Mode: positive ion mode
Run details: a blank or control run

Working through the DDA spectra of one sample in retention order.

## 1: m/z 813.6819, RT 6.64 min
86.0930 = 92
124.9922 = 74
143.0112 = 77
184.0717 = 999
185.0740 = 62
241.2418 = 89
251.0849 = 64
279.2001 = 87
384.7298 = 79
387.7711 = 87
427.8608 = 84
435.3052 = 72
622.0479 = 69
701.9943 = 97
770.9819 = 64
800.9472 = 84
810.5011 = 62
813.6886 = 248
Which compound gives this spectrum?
Level 3: SM 42:2;O2 | C47H93N2O6P | [M+H]+. Only the total of carbons and double bonds is known.

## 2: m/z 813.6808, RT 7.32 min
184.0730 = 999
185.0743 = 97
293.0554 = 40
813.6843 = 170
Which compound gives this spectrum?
Fragments are those of a sphingomyelin. Mass fits SM 42:2;O2, C47H93N2O6P, as [M+H]+.
Peaks:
- 184.0730 C5H15NO4P+
- 813.6843 C47H94N2O6P+ (precursor)

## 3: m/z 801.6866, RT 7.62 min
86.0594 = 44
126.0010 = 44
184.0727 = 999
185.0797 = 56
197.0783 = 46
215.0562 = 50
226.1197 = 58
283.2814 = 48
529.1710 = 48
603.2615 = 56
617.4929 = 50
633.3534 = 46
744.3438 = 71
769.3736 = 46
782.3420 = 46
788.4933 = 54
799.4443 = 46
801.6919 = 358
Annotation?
Lipid: SM 41:1;O2 (C46H93N2O6P, [M+H]+). Sum composition; the individual chains are not resolved.
Peaks:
- 86.0594 C4H8NO+
- 184.0727 C5H15NO4P+
- 226.1197 C8H21NO4P+
- 801.6919 C46H94N2O6P+ (precursor)

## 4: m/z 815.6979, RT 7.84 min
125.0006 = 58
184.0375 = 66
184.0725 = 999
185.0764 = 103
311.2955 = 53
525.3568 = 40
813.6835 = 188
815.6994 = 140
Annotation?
Lipid: SM 42:1;O2 (C47H95N2O6P, [M+H]+).
Peaks:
- 184.0375 C4H11NO5P+
- 184.0725 C5H15NO4P+
- 815.6994 C47H96N2O6P+ (precursor)
